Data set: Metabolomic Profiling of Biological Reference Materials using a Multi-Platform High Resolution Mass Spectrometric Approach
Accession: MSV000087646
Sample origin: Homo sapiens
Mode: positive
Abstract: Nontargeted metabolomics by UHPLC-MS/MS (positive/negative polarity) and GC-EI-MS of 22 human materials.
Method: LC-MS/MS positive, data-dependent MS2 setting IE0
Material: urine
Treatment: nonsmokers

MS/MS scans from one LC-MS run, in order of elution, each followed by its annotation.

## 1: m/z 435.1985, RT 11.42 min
- dominant (> 60 %): 217.0318 [C6H10NaO7+]
- major (25–60 %): 149.0598 [C9H9O2+] 199.0214 [C6H8NaO6+] 259.0962 435.1992 [C21H32NaO8+ (precursor)]
- minor (5–25 %): 145.1015 [C11H13+] 159.1166 [C12H15+] 165.0548 [C9H9O3+] 259.1304 [C14H20NaO3+ (C7H12O5 lost)] 259.1672 [C15H24NaO2+ (C6H8O6 lost)]
What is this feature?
Ion C21H32NaO8+, likely [M+Na]+ of C21H32O8; structure open.

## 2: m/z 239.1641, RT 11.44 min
- dominant (> 60 %): 113.0961 [C7H13O+ (C7H10O2 lost)]
- major (25–60 %): 85.1011 [C6H13+ (C8H10O3 lost)] 179.0703 221.1531 [C14H21O2+ (H2O lost)] 239.1642 [C14H23O3+ (precursor)]
- minor (5–25 %): 95.0856 [C7H11+ (C7H12O3 lost)] 99.0805 [C6H11O+ (C8H12O2 lost)] 175.1480 [C13H19+ (CH2O2 + H2O lost)] 193.1588 [C13H21O+ (CH2O2 lost)] 221.0809
What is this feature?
The ion is C14H23O3+.

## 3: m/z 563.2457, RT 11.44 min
- dominant (> 60 %): 387.2138 [C21H32NaO5+ (C6H8O6 lost)]
- major (25–60 %): 199.0213 [C6H8NaO6+] 563.2463 [C27H40NaO11+ (precursor)]
- trace (≤ 5 %): 163.0005 181.0102 217.0316 405.2238
What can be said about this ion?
Ion C27H40NaO11+, likely [M+Na]+ of C27H40O11; structure open.
Ranked candidates for C27H40O11 [M+Na]+: Tetrahydroaldosterone-3-glucuronide, CC12CCC(OC3OC(C(=O)O)C(O)C(O)C3O)CC1CCC1C2C2CC3(C(O)O2)C(C(=O)CO)CCC13 (0.16) | CC12CCC(O)CC1CCC1C2C(=O)CC2(C)C1CCC2(O)C(=O)COC1OC(C(=O)O)C(O)C(O)C1O (0.12) | something else (0.72)

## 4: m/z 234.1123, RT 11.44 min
- dominant (> 60 %): 188.1070 [C12H14NO+ (CH2O2 lost)] 234.1124 [C13H16NO3+ (precursor)]
- major (25–60 %): 98.0601 [C5H8NO+ (C8H8O2 lost)]
- trace (≤ 5 %): 55.0184 216.1020 [C13H14NO2+ (H2O lost)]
Which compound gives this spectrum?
Ion C13H16NO3+, likely [M+H]+ of C13H15NO3; structure open.
Ranked candidates for C13H15NO3 [M+H]+: 2-(6-oxopiperidin-2-yl)-2-phenylacetic acid, O=C1CCCC(C(C(=O)O)c2ccccc2)N1 (0.23) | something else (0.77)

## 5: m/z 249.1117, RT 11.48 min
- dominant (> 60 %): 207.1016 [C12H15O3+ (C2H2O lost)]
- major (25–60 %): 85.0284 [C4H5O2+ (C10H12O2 lost)] 153.0548 [C8H9O3+ (C6H8O lost)] 189.0910 [C12H13O2+ (C2H4O2 lost)] 249.1104 [C14H17O4+ (precursor)]
- minor (5–25 %): 55.0545 [C4H7+ (C10H10O4 lost)] 161.0954 [C11H13O+ (C3H4O3 lost)] 165.0546 [C9H9O3+ (C5H8O lost)] 203.1067 [C13H15O2+ (CH2O2 lost)] 221.1167 [C13H17O3+ (CO lost)]
What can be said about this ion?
The ion is C14H17O4+.

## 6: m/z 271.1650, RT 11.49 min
- dominant (> 60 %): 130.0500 [C5H8NO3+ (C8H15NO lost)]
- major (25–60 %): 147.0765 [C5H11N2O3+ (C8H12O lost)]
- minor (5–25 %): 84.0444 [C4H6NO+ (C9H17NO3 lost)] 97.1012 [C7H13+ (C6H10N2O4 lost)] 101.0711 [C4H9N2O+ (C9H14O3 lost)] 125.0961 [C8H13O+ (C5H10N2O3 lost)] 129.0659 [C5H9N2O2+ (C8H14O2 lost)] 142.1228 [C8H16NO+ (C5H7NO3 lost)]
- trace (≤ 5 %): 83.0603 [C4H7N2+ (C9H16O4 lost)] 271.1655 [C13H23N2O4+ (precursor)]
Identity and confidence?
Ion C13H23N2O4+, likely [M+H]+ of C13H22N2O4; structure open. Likely class: Carboxylic acids and derivatives.

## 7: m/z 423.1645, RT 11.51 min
- dominant (> 60 %): 151.0754 [C9H11O2+]
- major (25–60 %): 247.1326 [C15H19O3+ (C6H8O6 lost)]
- minor (5–25 %): 229.1220 [C15H17O2+ (C6H10O7 lost)] 245.1172 [C15H17O3+ (C6H10O6 lost)] 291.0859 [C15H15O6+ (C6H12O3 lost)]
- trace (≤ 5 %): 141.0179 205.1226 245.0805 247.0937 273.0760
What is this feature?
Best ion formula, uncertain: C21H27O9+.
Ranked candidates for C21H28O10 [M+H-H2O]+: gamma-CEHC glucuronide, Cc1c(OC2OC(C(=O)O)C(O)C(O)C2O)cc2c(c1C)OC(C)(CCC(=O)O)CC2 (0.28) | something else (0.72)

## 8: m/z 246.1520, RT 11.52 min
- dominant (> 60 %): 109.1012 [C8H13+ (C4H11NO2S lost)]
- major (25–60 %): 133.1011 [C10H13+ (C2H11NO2S lost)] 229.1253 [C12H21O2S+ (NH3 lost)]
- minor (5–25 %): 61.0108 [C2H5S+ (C10H19NO2 lost)] 67.0544 [C5H7+ (C7H17NO2S lost)] 107.0855 [C8H11+ (C4H13NO2S lost)] 123.1169 [C9H15+ (C3H9NO2S lost)] 151.1117 [C10H15O+ (C2H9NOS lost)] 169.1228 [C10H17O2+ (C2H7NS lost)] 246.1529 [C12H24NO2S+ (precursor)]
Best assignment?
The ion is C12H24NO2S+.

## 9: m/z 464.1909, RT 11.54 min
- dominant (> 60 %): 288.1591 [C17H22NO3+ (C6H8O6 lost)]
- major (25–60 %): 203.0702 [C12H11O3+]
- minor (5–25 %): 464.1921 [C23H30NO9+ (precursor)]
- trace (≤ 5 %): 137.0597 288.1325
Which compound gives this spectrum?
Ion C23H30NO9+, likely [M+H]+ of C23H29NO9; structure open. Likely class: Organooxygen compounds.
Ranked candidates for C23H29NO9 [M+H]+: COc1cc(C=CC=CC(=O)N2CCCCC2)ccc1OC1OC(C(=O)O)C(O)C(O)C1O (in silico) (0.21) | COc1ccc(C=CC=CC(=O)N2CCCCC2)cc1OC1OC(C(=O)O)C(O)C(O)C1O (in silico) (0.03) | something else (0.76)

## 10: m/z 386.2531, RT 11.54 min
- dominant (> 60 %): 386.2533 [C20H36NO6+ (precursor)]
- minor (5–25 %): 60.0810 [C3H10N+] 85.0284 [C4H5O2+] 161.1325 [C12H17+] 179.1429 [C12H19O+] 281.1749 [C16H25O4+ (C4H11NO2 lost)]
- trace (≤ 5 %): 95.0855 [C7H11+] 207.1377 [C13H19O2+ (C7H17NO4 lost)] 309.1693 [C17H25O5+ (C3H11NO lost)] 327.1803 [C17H27O6+ (C3H9N lost)]
Best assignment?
acylcarnitine; CAR 13:2;O2; C20H35NO6; [M+H]+.

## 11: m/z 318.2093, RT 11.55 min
- dominant (> 60 %): 163.1481 [C12H19+ (C4H13NO3S lost)] 187.1483 [C14H19+ (C2H13NO3S lost)] 205.1588 [C14H21O+ (C2H11NO2S lost)] 223.1691 [C14H23O2+ (C2H9NOS lost)] 301.1832 [C16H29O3S+ (NH3 lost)]
- major (25–60 %): 81.0700 [C6H9+] 95.0855 [C7H11+] 121.1011 [C9H13+ (C7H19NO3S lost)] 283.1732 [C16H27O2S+ (H2O + NH3 lost)] 318.2086 [C16H32NO3S+ (precursor)]
Identity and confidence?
Ion C16H32NO3S+, likely [M+NH4]+ of C16H28O3S; structure open.

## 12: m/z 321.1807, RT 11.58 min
- dominant (> 60 %): 168.1020 [C9H14NO2+ (C8H11NO2 lost)]
- major (25–60 %): 126.0914 [C7H12NO+ (C10H13NO3 lost)] 150.0914 [C9H12NO+ (C8H13NO3 lost)] 178.0863 [C10H12NO2+ (C7H13NO2 lost)] 275.1752 [C16H23N2O2+ (CH2O2 lost)] 303.1701 [C17H23N2O3+ (H2O lost)]
- minor (5–25 %): 108.0807 [C7H10N+] 196.0969 [C10H14NO3+ (C7H11NO lost)] 293.1865 [C16H25N2O3+ (CO lost)] 321.1786 [C17H25N2O4+ (precursor)]
Identity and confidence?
Ion C17H25N2O4+, likely [M+H]+ of C17H24N2O4; structure open.

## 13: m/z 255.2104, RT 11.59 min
- dominant (> 60 %): 255.2106 [C19H27+ (precursor)]
- minor (5–25 %): 147.1169 [C11H15+ (C8H12 lost)] 159.1169 [C12H15+ (C7H12 lost)] 173.1325 [C13H17+ (C6H10 lost)]
- trace (≤ 5 %): 81.0700 [C6H9+ (C13H18 lost)] 95.0854 [C7H11+ (C12H16 lost)] 109.1012 [C8H13+ (C11H14 lost)] 133.1013 [C10H13+ (C9H14 lost)] 145.1013 [C11H13+ (C8H14 lost)] 161.1329 [C12H17+ (C7H10 lost)]
What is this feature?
The ion is C19H27+. Likely class: Steroids and steroid derivatives.

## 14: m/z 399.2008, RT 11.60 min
- dominant (> 60 %): 113.0961 [C7H13O+] 223.1689 [C14H23O2+ (C6H8O6 lost)]
- major (25–60 %): 71.0856 [C5H11+] 85.1012 [C6H13+] 99.0805 [C6H11O+] 139.1117 [C9H15O+] 205.1593 [C14H21O+ (C6H10O7 lost)] 223.1305 399.2004 [C20H31O8+ (precursor)]
- minor (5–25 %): 195.1744 [C13H23O+]
Which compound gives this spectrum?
The ion is C20H31O8+.

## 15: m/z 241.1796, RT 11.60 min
- dominant (> 60 %): 85.0284 [C4H5O2+ (C10H20O lost)] 99.0804 [C6H11O+ (C8H14O2 lost)] 223.1692 [C14H23O2+ (H2O lost)]
- major (25–60 %): 71.0856 [C5H11+ (C9H14O3 lost)] 113.0961 [C7H13O+ (C7H12O2 lost)] 139.1120 [C9H15O+ (C5H10O2 lost)] 205.1588 [C14H21O+ (2 H2O lost)]
- minor (5–25 %): 107.0854 [C8H11+ (C6H14O3 lost)] 121.1012 [C9H13+ (C5H12O3 lost)] 135.0807
Annotation?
The ion is C14H25O3+.

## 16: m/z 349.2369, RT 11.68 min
- dominant (> 60 %): 301.2160 [C20H29O2+ (CH4O2 lost)]
- major (25–60 %): 295.2047 [C21H27O+ (3 H2O lost)] 313.2154 [C21H29O2+ (2 H2O lost)] 319.2257 [C20H31O3+ (CH2O lost)] 331.2257 [C21H31O3+ (H2O lost)]
- minor (5–25 %): 227.1800 [C17H23+ (C4H10O4 lost)] 253.1948 [C19H25+ (C2H8O4 lost)] 271.2058 [C19H27O+ (C2H6O3 lost)] 283.2061 [C20H27O+ (CH6O3 lost)] 349.2375 [C21H33O4+ (precursor)]
What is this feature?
The ion is C21H33O4+.

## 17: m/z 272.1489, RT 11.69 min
- dominant (> 60 %): 148.0604 [C5H10NO4+ (C8H12O lost)]
- major (25–60 %): 130.0499 [C5H8NO3+ (C8H14O2 lost)] 272.1493 [C13H22NO5+ (precursor)]
- minor (5–25 %): 55.0546 [C4H7+] 83.0855 [C6H11+ (C7H11NO5 lost)] 84.0444 [C4H6NO+ (C9H16O4 lost)] 97.1012 [C7H13+ (C6H9NO5 lost)] 102.0549 [C4H8NO2+ (C9H14O3 lost)] 125.0961 [C8H13O+ (C5H9NO4 lost)]
- trace (≤ 5 %): 226.1436 [C12H20NO3+ (CH2O2 lost)]
Identity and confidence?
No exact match. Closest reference: 3-hydroxylauroyl glutamic acid, CCCCCCCCCC(O)CC(=O)NC(CCC(=O)O)C(=O)O ([M+H-H2O]+ 328.2118), shifted by -56.0626 (-C4H8). Ion formula C13H22NO5+. Treat the relationship as a lead only.

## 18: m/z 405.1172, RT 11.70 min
- dominant (> 60 %): 229.0851 [C14H13O3+ (C6H8O6 lost)]
- major (25–60 %): 229.0467
- minor (5–25 %): 114.0100 199.0220
What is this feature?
Ion C20H21O9+, likely [M+H]+ of C20H20O9; structure open. This ion alone may not settle the call.

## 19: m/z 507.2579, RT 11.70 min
- dominant (> 60 %): 295.2056 [C21H27O+] 313.2163 [C21H29O2+ (C6H10O7 lost)]
- major (25–60 %): 253.1955 [C19H25+] 301.2158 [C20H29O2+] 331.2262 [C21H31O3+ (C6H8O6 lost)]
- minor (5–25 %): 271.2050 [C19H27O+] 277.1942 [C21H25+] 283.2051 [C20H27O+] 471.2383 [C27H35O7+ (2 H2O lost)] 507.2574 [C27H39O9+ (precursor)]
What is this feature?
The ion is C27H39O9+. Likely class: Steroids and steroid derivatives.

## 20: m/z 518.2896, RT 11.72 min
- dominant (> 60 %): 518.2897 [C32H40NO5+ (precursor)]
- major (25–60 %): 482.2687 [C32H36NO3+ (2 H2O lost)] 500.2800 [C32H38NO4+ (H2O lost)]
- trace (≤ 5 %): 159.0802 [C11H11O+] 262.1585 370.1157 433.2858 452.2574 [C31H34NO2+ (CH6O3 lost)] 459.2496
Annotation?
Best ion formula, uncertain: C32H40NO5+.

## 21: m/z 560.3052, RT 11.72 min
- dominant (> 60 %): 313.2162 331.2265 [C21H31O3+]
- major (25–60 %): 295.2071 301.2161 [C20H29O2+] 384.2746 [C21H38NO5+ (C6H8O6 lost)] 560.3077 [C27H46NO11+ (precursor)]
- minor (5–25 %): 85.0284 [C4H5O2+] 205.1592 [C14H21O+] 253.1957 [C19H25+] 283.2051 [C20H27O+]
Identity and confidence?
The ion is C27H46NO11+. Likely class: Steroids and steroid derivatives.

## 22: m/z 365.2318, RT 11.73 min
- dominant (> 60 %): 329.2107 [C21H29O3+ (2 H2O lost)] 347.2213 [C21H31O4+ (H2O lost)]
- major (25–60 %): 311.2003 [C21H27O2+ (3 H2O lost)]
- minor (5–25 %): 149.1325 [C11H17+] 243.1737 [C17H23O+ (C4H10O4 lost)] 269.1901 [C19H25O+ (C2H8O4 lost)] 271.2056 [C19H27O+ (C2H6O4 lost)] 293.1889 [C21H25O+ (H8O4 lost)] 299.2006 [C20H27O2+ (CH6O3 lost)] 317.2096
What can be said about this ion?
The ion is C21H33O5+. Likely class: Steroids and steroid derivatives.

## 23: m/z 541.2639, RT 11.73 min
- dominant (> 60 %): 329.2112 [C21H29O3+] 347.2213 [C21H31O4+ (C6H10O7 lost)]
- minor (5–25 %): 89.0598 [C4H9O2+] 199.0215 269.1905 [C19H25O+] 271.2054 [C19H27O+] 299.2013 [C20H27O2+] 311.2008 [C21H27O2+] 365.0962 365.2294
What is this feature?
Ion C27H41O11+, likely [M+H]+ of C27H40O11; structure open. Likely class: Steroids and steroid derivatives.
Ranked candidates for C27H40O11 [M+H]+: CC12CCC(OC3OC(C(=O)O)C(O)C(O)C3O)CC1CCC1C2C(=O)CC2(C)C1CCC2(O)C(=O)CO (0.44) | CC12CCC(O)CC1CCC1C2C(=O)CC2(C)C1CCC2(O)C(=O)COC1OC(C(=O)O)C(O)C(O)C1O (0.16) | something else (0.40)

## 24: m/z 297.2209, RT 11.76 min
- dominant (> 60 %): 297.2209 [C21H29O+ (precursor)]
- minor (5–25 %): 145.1010 [C11H13+ (C10H16O lost)] 159.1168 [C12H15+ (C9H14O lost)] 187.1116 [C13H15O+ (C8H14 lost)] 201.1273 [C14H17O+ (C7H12 lost)] 253.1946 [C19H25+ (C2H4O lost)] 279.2101 [C21H27+ (H2O lost)]
- trace (≤ 5 %): 130.0496 133.1011 [C10H13+ (C11H16O lost)] 147.0764
Identity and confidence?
The ion is C21H29O+. Likely class: Steroids and steroid derivatives.

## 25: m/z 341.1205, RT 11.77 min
- dominant (> 60 %): 199.0213 [C6H8NaO6+ (C8H14O2 lost)]
- major (25–60 %): 165.0888 [C8H14NaO2+ (C6H8O6 lost)]
- minor (5–25 %): 181.0104 [C6H6NaO5+ (C8H16O3 lost)] 341.1198 [C14H22NaO8+ (precursor)]
- trace (≤ 5 %): 128.0997 208.8223 245.0478 261.1303
What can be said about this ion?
The ion is C14H22NaO8+.

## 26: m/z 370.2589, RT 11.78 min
- dominant (> 60 %): 370.2590 [C20H36NO5+ (precursor)]
- minor (5–25 %): 60.0812 [C3H10N+] 85.0284 [C4H5O2+] 133.1009 [C10H13+] 163.1482 [C12H19+] 194.1175 [C11H16NO2+ (C9H20O3 lost)] 209.1546
- trace (≤ 5 %): 95.0854 [C7H11+] 121.1017 [C9H13+] 191.1426 [C13H19O+ (C7H17NO4 lost)]
What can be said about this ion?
CAR 13:2;O, C20H35NO5, [M+H]+; acylcarnitine by its class-specific fragments.

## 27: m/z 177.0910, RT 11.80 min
- dominant (> 60 %): 149.0961 [C10H13O+ (CO lost)] 177.0908 [C11H13O2+ (precursor)]
- major (25–60 %): 117.0699 [C9H9+ (C2H4O2 lost)] 131.0856 [C10H11+ (CH2O2 lost)]
- minor (5–25 %): 93.0698 [C7H9+ (C4H4O2 lost)] 107.0856 [C8H11+ (C3H2O2 lost)] 121.1013 [C9H13+ (C2O2 lost)] 133.1010 [C10H13+ (CO2 lost)] 135.0804 [C9H11O+ (C2H2O lost)] 159.0807 [C11H11O+ (H2O lost)]
What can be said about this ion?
The ion is C11H13O2+.

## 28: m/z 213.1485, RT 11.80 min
- dominant (> 60 %): 113.0961 [C7H13O+ (C5H8O2 lost)] 213.1484 [C12H21O3+ (precursor)]
- major (25–60 %): 85.1013 [C6H13+ (C6H8O3 lost)] 149.1327 [C11H17+ (CH2O2 + H2O lost)] 153.1272 [C10H17O+ (C2H4O2 lost)]
- minor (5–25 %): 88.0757 93.0699 [C7H9+ (C5H12O3 lost)] 111.0439 [C6H7O2+ (C6H14O lost)] 119.0856 [C9H11+ (C3H10O3 lost)] 185.1030
What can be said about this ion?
The ion is C12H21O3+.

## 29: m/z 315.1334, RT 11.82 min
- dominant (> 60 %): 186.0195 227.1177 [C14H15N2O+ (C3H4O3 lost)] 269.1284 [C16H17N2O2+ (CH2O2 lost)] 287.1386 [C16H19N2O3+ (CO lost)] 297.1234 [C17H17N2O3+ (H2O lost)]
- major (25–60 %): 255.1128 [C15H15N2O2+ (C2H4O2 lost)] 315.1324 [C17H19N2O4+ (precursor)]
- minor (5–25 %): 130.0653 [C9H8N+ (C8H11NO4 lost)] 253.1335 [C16H17N2O+ (CH2O3 lost)]
- trace (≤ 5 %): 241.1324
Best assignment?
Ion C17H19N2O4+, likely [M+H]+ of C17H18N2O4; structure open.

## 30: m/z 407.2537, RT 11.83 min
- dominant (> 60 %): 407.2526 [C22H35N2O5+ (precursor)]
- major (25–60 %): 231.1372 [C15H19O2+ (C7H16N2O3 lost)] 311.2007 [C21H27O2+ (CH8N2O3 lost)] 329.2109 [C21H29O3+ (CH6N2O2 lost)] 389.2428 [C22H33N2O4+ (H2O lost)]
- minor (5–25 %): 231.0971 [C9H15N2O5+ (C13H20 lost)] 293.1890 [C21H25O+ (CH10N2O4 lost)] 354.2057 [C22H28NO3+ (2 H2O + NH3 lost)] 371.2313 377.2433 [C21H33N2O4+ (CH2O lost)]
Which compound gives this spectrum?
Ion C22H35N2O5+, likely [M+H]+ of C22H34N2O5; structure open. Likely class: Steroids and steroid derivatives.

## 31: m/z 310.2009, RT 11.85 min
- dominant (> 60 %): 85.0284 [C4H5O2+] 310.2010 [C17H28NO4+ (precursor)]
- minor (5–25 %): 60.0810 [C3H10N+] 93.0699 [C7H9+] 121.1012 [C9H13+ (C8H15NO4 lost)] 149.0961 [C10H13O+ (C7H15NO3 lost)] 251.1275 [C14H19O4+ (C3H9N lost)]
- trace (≤ 5 %): 79.0542 [C6H7+] 131.0856 144.1019
What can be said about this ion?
CAR 10:3, C17H27NO4, [M+H]+; acylcarnitine by its class-specific fragments.

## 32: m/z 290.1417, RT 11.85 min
- dominant (> 60 %): 123.1168 [C9H15+ (C4H9NO4S lost)]
- major (25–60 %): 81.0699 [C6H9+] 244.1363 [C12H22NO2S+ (CH2O2 lost)] 272.1311 [C13H22NO3S+ (H2O lost)]
- minor (5–25 %): 67.0543 [C5H7+] 94.0321 [C2H8NOS+ (C11H16O3 lost)] 151.1116 [C10H15O+ (C3H9NO3S lost)] 155.0889 [C9H15S+ (C4H9NO4 lost)] 169.1223 [C10H17O2+ (C3H7NO2S lost)] 290.1419 [C13H24NO4S+ (precursor)]
Identity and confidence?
Ion C13H24NO4S+, likely [M+H]+ of C13H23NO4S; structure open. Likely class: Carboxylic acids and derivatives.

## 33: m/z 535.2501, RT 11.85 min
- dominant (> 60 %): 359.2191 [C20H32NaO4+ (C6H8O6 lost)] 535.2498 [C26H40NaO10+ (precursor)]
- minor (5–25 %): 199.0210 [C6H8NaO6+] 359.2599
- trace (≤ 5 %): 181.0103
Which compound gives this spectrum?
Ion C26H40NaO10+, likely [M+Na]+ of C26H40O10; structure open.

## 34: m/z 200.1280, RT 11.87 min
- dominant (> 60 %): 76.0393 [C2H6NO2+ (C8H12O lost)] 97.1012 [C7H13+ (C3H5NO3 lost)] 125.0961 [C8H13O+ (C2H5NO2 lost)] 200.1281 [C10H18NO3+ (precursor)]
- minor (5–25 %): 55.0545 [C4H7+ (C6H11NO3 lost)] 67.0544 [C5H7+ (C5H11NO3 lost)] 69.0336 [C4H5O+ (C6H13NO2 lost)] 83.0855 [C6H11+ (C4H7NO3 lost)] 107.0856 [C8H11+ (C2H7NO3 lost)] 154.1227 [C9H16NO+ (CH2O2 lost)]
What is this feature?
The ion is C10H18NO3+. Likely class: Carboxylic acids and derivatives.

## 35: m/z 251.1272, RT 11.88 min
- dominant (> 60 %): 85.0284 [C4H5O2+ (C10H14O2 lost)]
- minor (5–25 %): 81.0699 [C6H9+ (C8H10O4 lost)] 93.0699 [C7H9+ (C7H10O4 lost)] 121.1012 [C9H13+ (C5H6O4 lost)] 149.0960 [C10H13O+ (C4H6O3 lost)] 251.1274 [C14H19O4+ (precursor)]
- trace (≤ 5 %): 79.0543 [C6H7+ (C8H12O4 lost)] 95.0856 [C7H11+ (C7H8O4 lost)] 131.0854 233.1169
What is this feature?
Best ion formula, uncertain: C14H19O4+. This ion alone may not settle the call.

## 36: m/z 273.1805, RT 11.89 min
- dominant (> 60 %): 130.0499 [C5H8NO3+ from *C(CCC(N)=O)C(=O)O]
- major (25–60 %): 129.0657 [C5H9N2O2+ (C8H16O2 lost)] 147.0765 [C5H11N2O3+ from *NC(CCC(N)=O)C(=O)O]
- minor (5–25 %): 57.0702 [C4H9+ from *CCCC] 83.0604 [C4H7N2+ (C9H18O4 lost)] 84.0443 [C4H6NO+ (C9H19NO3 lost)] 101.0709 [C4H9N2O+ (C9H16O3 lost)] 127.1118 [C8H15O+ from *C(=O)CCCCCCC] 144.1383 [C8H18NO+ from *NC(=O)CCCCCCC] 255.2102
Which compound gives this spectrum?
[M+H]+ of C13H24N2O4; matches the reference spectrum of CCCCCCCC(=O)NC(CCC(N)=O)C(=O)O.

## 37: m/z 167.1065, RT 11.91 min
- dominant (> 60 %): 83.0491 [C5H7O+ (C5H8O lost)] 107.0855 [C8H11+ (C2H4O2 lost)] 167.1069 [C10H15O2+ (precursor)]
- major (25–60 %): 84.9597 93.0698 [C7H9+ (C3H6O2 lost)] 121.1012 [C9H13+ (CH2O2 lost)] 149.0962 [C10H13O+ (H2O lost)] 165.0698
- minor (5–25 %): 123.0805 [C8H11O+ (C2H4O lost)] 152.0618
Annotation?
The ion is C10H15O2+.

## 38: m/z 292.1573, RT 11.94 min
- dominant (> 60 %): 153.1275 [C10H17O+ (C3H9NO3S lost)]
- major (25–60 %): 135.1168 [C10H15+ (C3H11NO4S lost)] 275.1310 [C13H23O4S+ (NH3 lost)] 292.1560 [C13H26NO4S+ (precursor)]
- minor (5–25 %): 69.0700 [C5H9+] 95.0854 [C7H11+ (C6H15NO4S lost)] 97.0650 [C6H9O+ (C7H17NO3S lost)] 107.0853 [C8H11+ (C5H15NO4S lost)] 143.0891 [C8H15S+ (C5H11NO4 lost)] 171.1380 [C10H19O2+ (C3H7NO2S lost)]
What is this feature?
The ion is C13H26NO4S+. Likely class: Carboxylic acids and derivatives.
